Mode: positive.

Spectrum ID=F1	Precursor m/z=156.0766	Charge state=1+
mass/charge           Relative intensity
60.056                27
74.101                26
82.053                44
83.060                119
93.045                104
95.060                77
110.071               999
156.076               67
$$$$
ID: [M+H]+ of histidine (C6H9N3O2); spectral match. O=C(O)C(N)Cc1cnc[nH]1. Elutes at 14.7 min. Energy setting: 50.
Annotated peaks: 83.060 = C4H7N2+ (piece *Cc1cnc[nH]1) | 93.045 = C5H5N2+ loss of CH5NO2 | 95.060 = C5H7N2+ loss of CH3NO2 | 110.071 = C5H8N3+ histidine immonium | 156.076 = C6H10N3O2+ precursor

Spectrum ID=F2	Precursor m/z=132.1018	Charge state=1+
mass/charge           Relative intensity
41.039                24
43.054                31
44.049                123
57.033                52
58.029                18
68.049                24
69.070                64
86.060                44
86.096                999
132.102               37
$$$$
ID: [M+H]+ of C6H13NO2. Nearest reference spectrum Leucine, CC(C)CC(N)C(=O)O; the fit is partial, so an isomer is as likely. The isomer Norleucine (CCCCC(N)C(=O)O) fits about as well. Elutes at 14.7 min. Energy setting: 50.
Annotated peaks: 41.039 = C3H5+ loss of C3H9NO2 | 43.054 = C3H7+ loss of C3H7NO2 | 44.049 = C2H6N+ loss of C4H8O2 | 69.070 = C5H9+ loss of CH5NO2 | 86.096 = C5H12N+ loss of CH2O2 | 132.102 = C6H14NO2+ precursor

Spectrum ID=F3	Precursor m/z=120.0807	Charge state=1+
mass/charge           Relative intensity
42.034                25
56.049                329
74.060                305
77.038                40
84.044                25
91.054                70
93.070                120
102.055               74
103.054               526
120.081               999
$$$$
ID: Composition C8H10N+; not identified further. Possibly formed in the source. Confidence 1.00. Elutes at 14.7 min. Energy setting: 50.
Annotated peaks: 42.034 = C2H4N+ loss of C6H6 | 56.049 = C3H6N+ loss of C5H4 | 77.038 = C6H5+ loss of C2H5N | 91.054 = C7H7+ loss of CH3N | 93.070 = C7H9+ loss of HCN | 103.054 = C8H7+ loss of NH3 | 120.081 = C8H10N+ precursor

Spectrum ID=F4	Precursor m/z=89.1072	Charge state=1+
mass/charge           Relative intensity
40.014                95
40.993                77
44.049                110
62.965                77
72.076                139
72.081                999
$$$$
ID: Likely formula C4H12N2 ([M+H]+, ion C4H13N2+). Class: Organonitrogen compounds. Confidence 0.97. Elutes at 14.7 min. Energy setting: 50.
Annotated peaks: 44.049 = C2H6N+ loss of C2H7N | 72.081 = C4H10N+ loss of NH3
Candidates for C4H12N2 [M+H]+, with the chance of each: Putrescine, NCCCCN 37% | 1,1-Dimethylethylenediamine, CN(C)CCN 3% | none of these 60%

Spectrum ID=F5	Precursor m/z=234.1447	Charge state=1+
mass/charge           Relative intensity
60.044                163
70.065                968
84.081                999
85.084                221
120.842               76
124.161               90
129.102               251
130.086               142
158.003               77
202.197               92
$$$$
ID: Likely formula C9H19N3O4 ([M+H]+, ion C9H20N3O4+). Confidence 0.94. Elutes at 14.7 min. Energy setting: 50.
Annotated peaks: 60.044 = C2H6NO+ | 70.065 = C4H8N+ | 84.081 = C5H10N+ | 129.102 = C6H13N2O+ | 130.086 = C6H12NO2+
Candidates for C9H19N3O4 [M+H]+, with the chance of each: Seryl-lysine, NCCCCC(NC(=O)C(N)CO)C(=O)O 52% | none of these 48%

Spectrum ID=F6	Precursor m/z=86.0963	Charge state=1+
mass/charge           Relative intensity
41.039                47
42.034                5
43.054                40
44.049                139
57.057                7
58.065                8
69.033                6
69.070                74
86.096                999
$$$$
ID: Composition C5H12N+; not identified further. Possibly formed in the source. Confidence 1.00. Elutes at 14.7 min. Energy setting: 50.
Annotated peaks: 41.039 = C3H5+ loss of C2H7N | 43.054 = C3H7+ loss of C2H5N | 44.049 = C2H6N+ loss of C3H6 | 58.065 = C3H8N+ loss of C2H4 | 69.070 = C5H9+ loss of NH3 | 86.096 = C5H12N+ precursor

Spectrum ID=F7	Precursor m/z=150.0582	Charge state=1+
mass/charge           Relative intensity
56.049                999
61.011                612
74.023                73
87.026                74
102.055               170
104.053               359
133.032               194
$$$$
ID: Methionine, C5H11NO2S, [M+H]+, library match (level 2). SMILES C(N)(CCSC)C(=O)O. Elutes at 14.7 min. Energy setting: 50.
Annotated peaks: 56.049 = C3H6N+ loss of C2H6O2S | 61.011 = C2H5S+ loss of C3H7NO2 | 74.023 = C2H4NO2+ loss of C3H8S | 87.026 = C4H7S+ loss of CH5NO2 | 102.055 = C4H8NO2+ loss of CH4S | 104.053 = C4H10NS+ loss of CH2O2 | 133.032 = C5H9O2S+ loss of NH3

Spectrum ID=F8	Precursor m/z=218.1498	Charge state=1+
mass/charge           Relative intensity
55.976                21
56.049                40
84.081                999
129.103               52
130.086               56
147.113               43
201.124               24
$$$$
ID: Composition C9H20N3O3+; not identified further. Confidence 1.00. Elutes at 14.7 min. Energy setting: 50.
Annotated peaks: 84.081 = C5H10N+ | 129.103 = C6H13N2O+ loss of C3H7NO2 | 130.086 = C6H12NO2+ loss of C3H8N2O | 147.113 = C6H15N2O2+ loss of C3H5NO

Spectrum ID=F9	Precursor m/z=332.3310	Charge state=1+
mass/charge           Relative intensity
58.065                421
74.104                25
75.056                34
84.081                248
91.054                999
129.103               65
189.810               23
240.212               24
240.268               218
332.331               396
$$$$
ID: Composition C23H42N+; not identified further. Confidence 1.00. Elutes at 14.8 min. Energy setting: 50.
Annotated peaks: 58.065 = C3H8N+ | 84.081 = C5H10N+ | 91.054 = C7H7+ | 240.268 = C16H34N+ loss of C7H8 | 332.331 = C23H42N+ precursor

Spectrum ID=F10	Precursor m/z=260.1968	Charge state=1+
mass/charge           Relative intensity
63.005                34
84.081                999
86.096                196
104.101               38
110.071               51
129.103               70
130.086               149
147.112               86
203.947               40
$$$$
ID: H-Lys-Leu-OH, C12H25N3O3, [M+H]+, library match (level 2). SMILES CC(C)CC(NC(=O)C(N)CCCCN)C(=O)O Could also be Lysyl-Isoleucine (CCC(C)C(NC(=O)C(N)CCCCN)C(=O)O). Elutes at 14.8 min. Energy setting: 50.
Annotated peaks: 84.081 = C5H10N+ | 86.096 = C5H12N+ | 129.103 = C6H13N2O+ | 130.086 = C6H12NO2+ | 147.112 = C6H15N2O2+

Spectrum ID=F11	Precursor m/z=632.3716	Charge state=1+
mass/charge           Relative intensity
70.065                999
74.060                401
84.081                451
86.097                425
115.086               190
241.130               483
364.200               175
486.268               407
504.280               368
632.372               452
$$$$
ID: Likely formula C26H49N9O9 ([M+H]+, ion C26H50N9O9+). Confidence 0.96. Elutes at 14.8 min. Energy setting: 50.
Annotated peaks: 70.065 = C4H8N+ | 74.060 = C3H8NO+ | 84.081 = C5H10N+ | 86.097 = C5H12N+ | 115.086 = C5H11N2O+ | 241.130 = C12H19NO4+• | 632.372 = C26H50N9O9+ precursor

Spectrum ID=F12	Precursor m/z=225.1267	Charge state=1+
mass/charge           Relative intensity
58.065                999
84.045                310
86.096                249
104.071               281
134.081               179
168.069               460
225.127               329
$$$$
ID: Composition C8H21N2O3S+; not identified further. Confidence 0.99. Elutes at 14.8 min. Energy setting: 50.
Annotated peaks: 58.065 = C3H8N+ | 84.045 = C4H6NO+ | 86.096 = C5H12N+ | 104.071 = C4H10NO2+ | 134.081 = C5H12NO3+ loss of C3H9NS | 168.069 = C5H14NO3S+ loss of C3H7N | 225.127 = C8H21N2O3S+ precursor
Candidates for C8H21N2O3S [M]+, with the chance of each: 3-aminopropyl-dimethyl-(3-sulfopropyl)azanium, C[N+](C)(CCCN)CCCS(=O)(=O)O 13% | none of these 87%

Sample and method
Mass spectrometer: Thermo Orbitrap Exploris 240
Run type: pooled QC
Sample: material: Bacterial cells
Dataset: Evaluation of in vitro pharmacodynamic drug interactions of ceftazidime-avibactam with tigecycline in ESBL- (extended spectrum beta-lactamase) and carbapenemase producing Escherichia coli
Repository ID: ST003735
